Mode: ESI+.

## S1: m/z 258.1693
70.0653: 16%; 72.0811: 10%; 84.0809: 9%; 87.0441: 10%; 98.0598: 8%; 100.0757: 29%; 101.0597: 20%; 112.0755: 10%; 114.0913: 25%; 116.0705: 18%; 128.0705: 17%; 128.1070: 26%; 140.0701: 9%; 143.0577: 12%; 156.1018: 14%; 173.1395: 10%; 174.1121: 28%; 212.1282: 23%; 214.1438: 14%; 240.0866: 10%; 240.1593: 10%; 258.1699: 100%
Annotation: The ion is C13H24NO4+. Estimated probability 0.93. Elutes at 0.5 min.
Assigned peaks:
258.1699 C13H24NO4+ (precursor)
240.1593 C13H22NO3+ (H2O lost)
214.1438 C11H20NO3+ (C2H4O lost)
212.1282 C11H18NO3+ (C2H6O lost)
174.1121 C8H16NO3+ (C5H8O lost)
156.1018 C8H14NO2+
140.0701 C7H10NO2+
128.1070 C7H14NO+
128.0705 C6H10NO2+
116.0705 C5H10NO2+
114.0913 C6H12NO+
112.0755 C6H10NO+
101.0597 C5H9O2+
100.0757 C5H10NO+
98.0598 C5H8NO+
87.0441 C4H7O2+
84.0809 C5H10N+
72.0811 C4H10N+
70.0653 C4H8N+

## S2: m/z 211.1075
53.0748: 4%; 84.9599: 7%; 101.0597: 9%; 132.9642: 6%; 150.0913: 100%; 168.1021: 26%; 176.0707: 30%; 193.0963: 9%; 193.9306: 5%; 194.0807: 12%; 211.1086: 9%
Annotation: C10H15N2O3+; most likely C10H14N2O3 as [M+H]+. No structure assigned. Estimated probability 0.96. Elutes at 1.8 min.
Structure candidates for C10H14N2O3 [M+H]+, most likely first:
10% NC(=O)c1ccn(CCCCC(=O)O)c1 (in silico)
90% none of these
Assigned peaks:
211.1086 C10H15N2O3+ (precursor)
194.0807 C10H12NO3+ (NH3 lost)
193.0963 C10H13N2O2+ (H2O lost)
176.0707 C10H10NO2+ (H2O + NH3 lost)
168.1021 C9H14NO2+ (HNCO lost)
150.0913 C9H12NO+ (CH3NO2 lost)
101.0597 C5H9O2+

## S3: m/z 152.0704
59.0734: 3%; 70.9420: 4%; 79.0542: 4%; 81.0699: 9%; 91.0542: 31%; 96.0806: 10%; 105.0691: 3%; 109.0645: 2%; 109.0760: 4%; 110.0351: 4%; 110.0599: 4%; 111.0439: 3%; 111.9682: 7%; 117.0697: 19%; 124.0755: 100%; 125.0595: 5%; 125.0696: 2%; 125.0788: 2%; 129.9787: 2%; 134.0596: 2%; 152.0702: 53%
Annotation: The ion is C8H10NO2+. Estimated probability 0.95. Elutes at 0.7 min.
Assigned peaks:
152.0702 C8H10NO2+ (precursor)
125.0595 C7H9O2+ (HCN lost)
124.0755 C7H10NO+ (CO lost)
110.0599 C6H8NO+ (C2H2O lost)
96.0806 C6H10N+ (C2O2 lost)
91.0542 C7H7+ (CH3NO2 lost)
81.0699 C6H9+ (C2HNO2 lost)

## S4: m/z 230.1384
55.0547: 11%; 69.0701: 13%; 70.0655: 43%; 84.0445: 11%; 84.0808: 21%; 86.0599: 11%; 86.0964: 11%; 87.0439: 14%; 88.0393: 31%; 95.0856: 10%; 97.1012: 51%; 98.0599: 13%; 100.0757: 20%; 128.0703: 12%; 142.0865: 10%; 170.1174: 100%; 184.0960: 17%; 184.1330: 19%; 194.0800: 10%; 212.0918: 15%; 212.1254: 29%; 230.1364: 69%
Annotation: Not annotated. Elutes at 0.6 min.

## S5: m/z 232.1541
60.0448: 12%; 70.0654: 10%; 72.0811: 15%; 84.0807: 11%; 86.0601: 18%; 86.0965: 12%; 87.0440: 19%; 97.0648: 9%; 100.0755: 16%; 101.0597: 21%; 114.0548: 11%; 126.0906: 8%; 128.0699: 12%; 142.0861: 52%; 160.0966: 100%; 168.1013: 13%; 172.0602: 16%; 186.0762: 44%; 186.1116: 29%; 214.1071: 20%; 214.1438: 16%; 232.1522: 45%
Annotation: The ion is C11H22NO4+. Estimated probability 0.99. Elutes at 0.5 min.
Assigned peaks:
232.1522 C11H22NO4+ (precursor)
214.1438 C11H20NO3+ (H2O lost)
186.1116 C9H16NO3+ (C2H6O lost)
168.1013 C9H14NO2+ (C2H8O2 lost)
160.0966 C7H14NO3+ (C4H8O lost)
142.0861 C7H12NO2+ (C4H10O2 lost)
128.0699 C6H10NO2+
126.0906 C7H12NO+
114.0548 C5H8NO2+
101.0597 C5H9O2+
100.0755 C5H10NO+
97.0648 C6H9O+
87.0440 C4H7O2+
86.0965 C5H12N+
86.0601 C4H8NO+
84.0807 C5H10N+
72.0811 C4H10N+
70.0654 C4H8N+
60.0448 C2H6NO+

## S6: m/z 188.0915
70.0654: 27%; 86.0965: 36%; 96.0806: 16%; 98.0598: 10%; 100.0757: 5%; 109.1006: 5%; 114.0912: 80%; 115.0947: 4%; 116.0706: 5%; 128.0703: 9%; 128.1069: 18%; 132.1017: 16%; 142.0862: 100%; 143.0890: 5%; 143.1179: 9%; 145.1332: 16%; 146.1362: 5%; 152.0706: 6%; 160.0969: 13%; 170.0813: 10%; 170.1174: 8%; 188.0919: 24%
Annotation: C8H14NO4+; most likely C8H13NO4 as [M+H]+. No structure assigned. Class: Carboxylic acids and derivatives. Estimated probability 0.84. Elutes at 0.6 min.
Assigned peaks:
188.0919 C8H14NO4+ (precursor)
170.0813 C8H12NO3+ (H2O lost)
160.0969 C7H14NO3+ (CO lost)
152.0706 C8H10NO2+ (2 H2O lost)
142.0862 C7H12NO2+ (CH2O2 lost)
132.1017 C6H14NO2+ (C2O2 lost)
128.0703 C6H10NO2+ (C2H4O2 lost)
116.0706 C5H10NO2+ (C3H4O2 lost)
114.0912 C6H12NO+ (C2H2O3 lost)
100.0757 C5H10NO+ (C3H4O3 lost)
98.0598 C5H8NO+ (C3H6O3 lost)
96.0806 C6H10N+ (C2H4O4 lost)
86.0965 C5H12N+
70.0654 C4H8N+

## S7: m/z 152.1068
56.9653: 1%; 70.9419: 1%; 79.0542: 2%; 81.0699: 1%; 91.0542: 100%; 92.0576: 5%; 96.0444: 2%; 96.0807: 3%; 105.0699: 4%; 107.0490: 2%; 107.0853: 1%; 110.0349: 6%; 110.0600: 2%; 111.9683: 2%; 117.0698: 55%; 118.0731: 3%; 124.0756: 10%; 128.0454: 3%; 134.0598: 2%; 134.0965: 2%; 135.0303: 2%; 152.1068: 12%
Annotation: The ion is C9H14NO+. Class: Benzene and substituted derivatives. Estimated probability 1.00. Elutes at 0.6 min.
Assigned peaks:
152.1068 C9H14NO+ (precursor)
124.0756 C7H10NO+ (C2H4 lost)
117.0698 C9H9+ (H2O + NH3 lost)
105.0699 C8H9+ (CH5NO lost)
91.0542 C7H7+ (C2H7NO lost)

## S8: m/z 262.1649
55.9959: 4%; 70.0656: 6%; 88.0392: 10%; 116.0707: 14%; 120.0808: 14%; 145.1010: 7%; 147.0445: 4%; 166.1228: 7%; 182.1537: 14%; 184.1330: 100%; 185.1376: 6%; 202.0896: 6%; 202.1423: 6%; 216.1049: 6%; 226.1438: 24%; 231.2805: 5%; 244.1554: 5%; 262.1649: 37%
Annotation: C12H24NO5+; most likely C12H23NO5 as [M+H]+. No structure assigned. Estimated probability 0.98. Elutes at 2.1 min.
Assigned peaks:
262.1649 C12H24NO5+ (precursor)
226.1438 C12H20NO3+ (2 H2O lost)
184.1330 C10H18NO2+ (C2H6O3 lost)
182.1537 C11H20NO+ (CH4O4 lost)
166.1228 C10H16NO+ (C2H8O4 lost)
145.1010 C11H13+
120.0808 C8H10N+
116.0707 C5H10NO2+
88.0392 C3H6NO2+
70.0656 C4H8N+

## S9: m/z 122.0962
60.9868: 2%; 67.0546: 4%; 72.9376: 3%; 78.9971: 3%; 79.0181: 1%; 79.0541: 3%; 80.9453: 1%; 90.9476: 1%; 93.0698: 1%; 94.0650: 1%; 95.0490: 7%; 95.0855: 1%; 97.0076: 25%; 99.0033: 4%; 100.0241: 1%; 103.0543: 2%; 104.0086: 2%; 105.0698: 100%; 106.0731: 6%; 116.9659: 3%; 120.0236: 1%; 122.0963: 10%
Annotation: The ion is C8H12N+. Class: Benzene and substituted derivatives. Estimated probability 1.00. Elutes at 0.6 min.
Assigned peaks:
122.0963 C8H12N+ (precursor)
105.0698 C8H9+ (NH3 lost)
67.0546 C5H7+ (C3H5N lost)

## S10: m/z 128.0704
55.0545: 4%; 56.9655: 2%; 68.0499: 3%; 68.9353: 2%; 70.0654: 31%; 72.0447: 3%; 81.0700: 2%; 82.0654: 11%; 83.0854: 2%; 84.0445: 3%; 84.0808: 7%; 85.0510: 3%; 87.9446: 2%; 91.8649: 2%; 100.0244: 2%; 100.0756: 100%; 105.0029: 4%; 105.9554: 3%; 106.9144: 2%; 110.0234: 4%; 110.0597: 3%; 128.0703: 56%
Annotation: The ion is C6H10NO2+. Estimated probability 0.99. Elutes at 0.6 min.
Assigned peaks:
128.0703 C6H10NO2+ (precursor)
100.0756 C5H10NO+ (CO lost)
84.0808 C5H10N+ (CO2 lost)
82.0654 C5H8N+ (CH2O2 lost)
70.0654 C4H8N+ (C2H2O2 lost)
55.0545 C4H7+ (C2H3NO2 lost)

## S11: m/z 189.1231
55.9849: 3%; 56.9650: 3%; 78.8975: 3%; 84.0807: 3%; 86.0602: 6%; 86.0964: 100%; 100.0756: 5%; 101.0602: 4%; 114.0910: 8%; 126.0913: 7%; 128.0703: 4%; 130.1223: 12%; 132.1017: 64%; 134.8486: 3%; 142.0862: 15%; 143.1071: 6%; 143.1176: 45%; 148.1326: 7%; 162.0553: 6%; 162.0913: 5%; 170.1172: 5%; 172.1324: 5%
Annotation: C8H17N2O3+; most likely C8H16N2O3 as [M+H]+. No structure assigned. Class: Carboxylic acids and derivatives. Estimated probability 0.95. Elutes at 0.6 min.
Structure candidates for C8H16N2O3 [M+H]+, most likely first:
17% Gly-Ile, CCC(C)C(NC(=O)CN)C(=O)O
9% Gly-Leu, CC(C)CC(NC(=O)CN)C(=O)O
74% none of these
Assigned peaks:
143.1176 C7H15N2O+ (CH2O2 lost)
142.0862 C7H12NO2+ (CH5NO lost)
132.1017 C6H14NO2+ (C2H3NO lost)
130.1223 C7H16NO+ (CHNO2 lost)
128.0703 C6H10NO2+ (C2H7NO lost)
126.0913 C7H12NO+ (CH5NO2 lost)
114.0910 C6H12NO+ (C2H5NO2 lost)
100.0756 C5H10NO+ (C3H7NO2 lost)
86.0964 C5H12N+
86.0602 C4H8NO+

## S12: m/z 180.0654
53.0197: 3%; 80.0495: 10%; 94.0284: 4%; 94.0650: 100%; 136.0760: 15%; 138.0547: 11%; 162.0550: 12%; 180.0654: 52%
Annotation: [M+H]+ of C9H9NO3: 4-Acetamidobenzoic acid, CC(=O)Nc1ccc(C(=O)O)cc1. Class: Benzene and substituted derivatives. Estimated probability 0.90. Elutes at 2.0 min.
Structure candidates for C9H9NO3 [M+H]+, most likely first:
90% 4-Acetamidobenzoic acid, CC(=O)Nc1ccc(C(=O)O)cc1
10% none of these
Assigned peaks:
180.0654 C9H10NO3+ (precursor)
162.0550 C9H8NO2+ (H2O lost)
138.0547 C7H8NO2+ (C2H2O lost)
136.0760 C8H10NO+ (CO2 lost)
94.0650 C6H8N+ (C3H2O3 lost)
94.0284 C5H4NO+ (C4H6O2 lost)
80.0495 C5H6N+

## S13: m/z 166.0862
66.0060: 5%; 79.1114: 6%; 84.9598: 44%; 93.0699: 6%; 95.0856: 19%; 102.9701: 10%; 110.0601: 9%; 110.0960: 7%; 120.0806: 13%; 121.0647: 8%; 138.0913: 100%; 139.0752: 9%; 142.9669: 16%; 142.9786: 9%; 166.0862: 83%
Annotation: The ion is C9H12NO2+. Estimated probability 0.99. Elutes at 1.6 min.
Assigned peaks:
166.0862 C9H12NO2+ (precursor)
139.0752 C8H11O2+ (HCN lost)
138.0913 C8H12NO+ (CO lost)
121.0647 C8H9O+ (CH3NO lost)
120.0806 C8H10N+ (CH2O2 lost)
110.0960 C7H12N+ (C2O2 lost)
110.0601 C6H8NO+ (C3H4O lost)
95.0856 C7H11+ (C2HNO2 lost)
93.0699 C7H9+ (C2H3NO2 lost)

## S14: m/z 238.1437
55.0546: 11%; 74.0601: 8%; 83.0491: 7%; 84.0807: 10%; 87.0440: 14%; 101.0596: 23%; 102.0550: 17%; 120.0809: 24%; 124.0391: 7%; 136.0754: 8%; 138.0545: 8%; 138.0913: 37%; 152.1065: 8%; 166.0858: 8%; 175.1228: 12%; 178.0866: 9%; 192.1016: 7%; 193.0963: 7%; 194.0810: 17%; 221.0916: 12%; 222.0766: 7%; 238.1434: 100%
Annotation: The ion is C13H20NO3+. Estimated probability 0.98. Elutes at 0.5 min.
Structure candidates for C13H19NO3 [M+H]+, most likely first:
7% 7-Angelylretronecine, CC=C(C)C(=O)OC1CCN2CC=C(CO)C12
4% CC=C(C)C(=O)OCC1=CCC2CCC(O)N12
89% none of these
Assigned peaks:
238.1434 C13H20NO3+ (precursor)
194.0810 C10H12NO3+ (C3H8 lost)
192.1016 C11H14NO2+ (C2H6O lost)
178.0866 C10H12NO2+ (C3H8O lost)
166.0858 C9H12NO2+ (C4H8O lost)
152.1065 C9H14NO+ (C4H6O2 lost)
138.0913 C8H12NO+
138.0545 C7H8NO2+
136.0754 C8H10NO+
124.0391 C6H6NO2+
120.0809 C8H10N+
102.0550 C4H8NO2+
101.0596 C5H9O2+
87.0440 C4H7O2+
84.0807 C5H10N+
83.0491 C5H7O+
74.0601 C3H8NO+
55.0546 C4H7+

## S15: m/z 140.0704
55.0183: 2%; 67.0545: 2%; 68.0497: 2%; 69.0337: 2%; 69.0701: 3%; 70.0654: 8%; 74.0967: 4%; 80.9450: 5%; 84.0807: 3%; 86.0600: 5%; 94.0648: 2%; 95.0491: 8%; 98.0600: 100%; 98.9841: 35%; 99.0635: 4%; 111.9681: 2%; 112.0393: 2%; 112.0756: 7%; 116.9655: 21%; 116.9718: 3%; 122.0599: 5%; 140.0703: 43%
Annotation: The ion is C7H10NO2+. Estimated probability 1.00. Elutes at 0.6 min.
Assigned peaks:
140.0703 C7H10NO2+ (precursor)
122.0599 C7H8NO+ (H2O lost)
112.0756 C6H10NO+ (CO lost)
98.0600 C5H8NO+ (C2H2O lost)
95.0491 C6H7O+ (CH3NO lost)
86.0600 C4H8NO+ (C3H2O lost)
70.0654 C4H8N+ (C3H2O2 lost)

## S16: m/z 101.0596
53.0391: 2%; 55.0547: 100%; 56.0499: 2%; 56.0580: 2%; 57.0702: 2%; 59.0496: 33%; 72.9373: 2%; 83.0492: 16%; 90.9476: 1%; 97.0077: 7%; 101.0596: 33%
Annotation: The ion is C5H9O2+. Class: Lactones. Estimated probability 1.00. Elutes at 0.7 min.
Assigned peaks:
101.0596 C5H9O2+ (precursor)
83.0492 C5H7O+ (H2O lost)
59.0496 C3H7O+ (C2H2O lost)
55.0547 C4H7+ (CH2O2 lost)

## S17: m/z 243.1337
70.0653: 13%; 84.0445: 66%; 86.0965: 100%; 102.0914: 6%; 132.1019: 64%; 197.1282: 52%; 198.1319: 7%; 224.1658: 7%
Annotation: The ion is C11H19N2O4+. Class: Carboxylic acids and derivatives. Estimated probability 1.00. Elutes at 2.2 min.
Assigned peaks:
197.1282 C10H17N2O2+ (CH2O2 lost)
132.1019 C6H14NO2+
102.0914 C5H12NO+
86.0965 C5H12N+
84.0445 C4H6NO+
70.0653 C4H8N+

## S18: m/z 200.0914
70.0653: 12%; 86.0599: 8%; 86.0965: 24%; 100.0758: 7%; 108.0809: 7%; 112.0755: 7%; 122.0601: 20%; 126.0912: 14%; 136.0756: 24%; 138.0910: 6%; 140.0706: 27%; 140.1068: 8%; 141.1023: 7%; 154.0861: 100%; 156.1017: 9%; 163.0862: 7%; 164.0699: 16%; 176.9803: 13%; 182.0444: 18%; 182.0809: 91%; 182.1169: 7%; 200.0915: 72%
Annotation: The ion is C9H14NO4+. Estimated probability 1.00. Elutes at 0.6 min.
Assigned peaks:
200.0915 C9H14NO4+ (precursor)
182.0809 C9H12NO3+ (H2O lost)
164.0699 C9H10NO2+ (2 H2O lost)
156.1017 C8H14NO2+ (CO2 lost)
154.0861 C8H12NO2+ (CH2O2 lost)
140.0706 C7H10NO2+ (C2H4O2 lost)
138.0910 C8H12NO+ (CH2O3 lost)
136.0756 C8H10NO+ (CH2O2 + H2O lost)
126.0912 C7H12NO+ (C2H2O3 lost)
122.0601 C7H8NO+ (C2H6O3 lost)
112.0755 C6H10NO+ (C3H4O3 lost)
108.0809 C7H10N+ (C2H4O4 lost)
100.0758 C5H10NO+
86.0965 C5H12N+
86.0599 C4H8NO+
70.0653 C4H8N+

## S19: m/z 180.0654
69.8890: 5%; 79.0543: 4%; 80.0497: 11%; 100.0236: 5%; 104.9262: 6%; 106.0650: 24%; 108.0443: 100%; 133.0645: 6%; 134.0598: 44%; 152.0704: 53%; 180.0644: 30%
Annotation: The ion is C9H10NO3+. Estimated probability 1.00. Elutes at 1.1 min.
Structure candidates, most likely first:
17% 2-[2-formyl-5-(hydroxymethyl)pyrrol-1-yl]propanoic acid, CC(C(=O)O)n1c(C=O)ccc1CO as [M+H-H2O]+ (in silico)
4% CC1C(=O)OCc2ccc(C=O)n21 as [M+H]+
79% none of these
Assigned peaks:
180.0644 C9H10NO3+ (precursor)
152.0704 C8H10NO2+ (CO lost)
134.0598 C8H8NO+ (CH2O2 lost)
108.0443 C6H6NO+ (C3H4O2 lost)
106.0650 C7H8N+ (C2H2O3 lost)
80.0497 C5H6N+
79.0543 C6H7+

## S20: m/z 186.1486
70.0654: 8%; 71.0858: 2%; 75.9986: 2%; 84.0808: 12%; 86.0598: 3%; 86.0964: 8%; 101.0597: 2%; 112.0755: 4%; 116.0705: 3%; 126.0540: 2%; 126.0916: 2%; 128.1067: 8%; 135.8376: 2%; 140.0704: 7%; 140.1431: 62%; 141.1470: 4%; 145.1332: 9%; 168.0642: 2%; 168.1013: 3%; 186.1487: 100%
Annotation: C10H20NO2+; most likely C10H19NO2 as [M+H]+. No structure assigned. Class: Carboxylic acids and derivatives. Estimated probability 0.94. Elutes at 0.7 min.
Assigned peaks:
186.1487 C10H20NO2+ (precursor)
140.1431 C9H18N+ (CH2O2 lost)
128.1067 C7H14NO+ (C3H6O lost)
126.0916 C7H12NO+ (C3H8O lost)
116.0705 C5H10NO2+ (C5H10 lost)
112.0755 C6H10NO+ (C4H10O lost)
86.0964 C5H12N+
86.0598 C4H8NO+
84.0808 C5H10N+
70.0654 C4H8N+

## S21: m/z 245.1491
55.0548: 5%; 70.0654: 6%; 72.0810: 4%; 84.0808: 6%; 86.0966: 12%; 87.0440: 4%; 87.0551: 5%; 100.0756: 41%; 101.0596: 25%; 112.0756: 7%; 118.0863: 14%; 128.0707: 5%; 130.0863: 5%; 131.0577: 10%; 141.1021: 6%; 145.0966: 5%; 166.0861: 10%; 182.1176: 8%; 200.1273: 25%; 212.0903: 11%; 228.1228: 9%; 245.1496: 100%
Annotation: The ion is C11H21N2O4+. Class: Carboxylic acids and derivatives. Estimated probability 1.00. Elutes at 0.5 min.
Assigned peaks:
245.1496 C11H21N2O4+ (precursor)
228.1228 C11H18NO4+ (NH3 lost)
200.1273 C10H18NO3+ (CH3NO lost)
182.1176 C10H16NO2+ (CH5NO2 lost)
166.0861 C9H12NO2+ (C2H9NO2 lost)
145.0966 C6H13N2O2+
141.1021 C7H13N2O+
130.0863 C6H12NO2+
128.0707 C6H10NO2+
118.0863 C5H12NO2+
112.0756 C6H10NO+
101.0596 C5H9O2+
100.0756 C5H10NO+
87.0551 C3H7N2O+
87.0440 C4H7O2+
86.0966 C5H12N+
84.0808 C5H10N+
72.0810 C4H10N+
70.0654 C4H8N+
55.0548 C4H7+

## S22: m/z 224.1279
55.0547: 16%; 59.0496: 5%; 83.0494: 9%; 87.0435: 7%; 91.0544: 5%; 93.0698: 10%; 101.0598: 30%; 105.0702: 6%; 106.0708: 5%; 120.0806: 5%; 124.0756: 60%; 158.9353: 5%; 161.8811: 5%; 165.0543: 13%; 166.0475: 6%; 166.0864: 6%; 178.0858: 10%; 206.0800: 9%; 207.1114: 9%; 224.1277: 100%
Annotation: The ion is C12H18NO3+. Estimated probability 0.95. Elutes at 0.8 min.
Assigned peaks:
224.1277 C12H18NO3+ (precursor)
178.0858 C10H12NO2+ (C2H6O lost)
166.0864 C9H12NO2+ (C3H6O lost)
165.0543 C9H9O3+ (C3H9N lost)
124.0756 C7H10NO+
120.0806 C8H10N+
105.0702 C8H9+
101.0598 C5H9O2+
93.0698 C7H9+
91.0544 C7H7+
87.0435 C4H7O2+
83.0494 C5H7O+
59.0496 C3H7O+
55.0547 C4H7+

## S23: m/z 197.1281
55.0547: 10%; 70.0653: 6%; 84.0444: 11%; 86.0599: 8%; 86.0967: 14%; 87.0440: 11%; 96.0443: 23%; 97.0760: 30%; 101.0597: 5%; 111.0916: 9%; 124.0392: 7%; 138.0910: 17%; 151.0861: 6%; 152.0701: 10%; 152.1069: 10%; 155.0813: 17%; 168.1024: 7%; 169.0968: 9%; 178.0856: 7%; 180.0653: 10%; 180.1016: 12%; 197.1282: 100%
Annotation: The ion is C10H17N2O2+. Estimated probability 1.00. Elutes at 0.6 min.
Assigned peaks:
197.1282 C10H17N2O2+ (precursor)
180.1016 C10H14NO2+ (NH3 lost)
169.0968 C8H13N2O2+ (C2H4 lost)
168.1024 C9H14NO2+ (CH3N lost)
155.0813 C7H11N2O2+ (C3H6 lost)
152.1069 C9H14NO+ (CH3NO lost)
152.0701 C8H10NO2+ (C2H7N lost)
151.0861 C8H11N2O+ (C2H6O lost)
138.0910 C8H12NO+ (C2H5NO lost)
124.0392 C6H6NO2+ (C4H11N lost)
111.0916 C6H11N2+ (C4H6O2 lost)
101.0597 C5H9O2+ (C5H8N2 lost)
97.0760 C5H9N2+
96.0443 C5H6NO+
87.0440 C4H7O2+
86.0967 C5H12N+
86.0599 C4H8NO+
84.0444 C4H6NO+
70.0653 C4H8N+
55.0547 C4H7+

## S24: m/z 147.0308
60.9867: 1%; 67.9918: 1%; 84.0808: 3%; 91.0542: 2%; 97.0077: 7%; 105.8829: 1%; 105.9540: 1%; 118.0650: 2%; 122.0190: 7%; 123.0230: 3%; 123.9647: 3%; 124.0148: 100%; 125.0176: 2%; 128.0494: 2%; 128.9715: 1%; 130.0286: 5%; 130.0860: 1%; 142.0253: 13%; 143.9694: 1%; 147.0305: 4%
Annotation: No annotation. Elutes at 1.1 min.

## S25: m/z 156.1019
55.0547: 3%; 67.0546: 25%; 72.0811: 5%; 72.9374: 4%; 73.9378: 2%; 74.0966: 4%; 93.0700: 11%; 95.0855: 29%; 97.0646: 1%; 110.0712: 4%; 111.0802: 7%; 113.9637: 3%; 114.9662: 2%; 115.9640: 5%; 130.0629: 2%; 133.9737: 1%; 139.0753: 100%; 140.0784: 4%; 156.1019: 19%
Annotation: The ion is C8H14NO2+. Estimated probability 0.99. Elutes at 2.1 min.
Assigned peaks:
156.1019 C8H14NO2+ (precursor)
139.0753 C8H11O2+ (NH3 lost)
111.0802 C7H11O+ (CH3NO lost)
95.0855 C7H11+ (CH3NO2 lost)
93.0700 C7H9+ (CH5NO2 lost)
74.0966 C4H12N+ (C4H2O2 lost)
72.0811 C4H10N+ (C4H4O2 lost)
67.0546 C5H7+ (C3H7NO2 lost)

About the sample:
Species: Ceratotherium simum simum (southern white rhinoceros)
Mass spectrometer: Q Exactive
Sample metadata: setting: zoo; extract: methanol-water (1:1); health: healthy; material: feces; latitude and longitude as deposited: 32.88 N, 117.23 W; method: C18 reverse phase, positive ESI, Q Exactive; sex: female
Project: SD Zoo - Rhino fecal samples 2019
Accession: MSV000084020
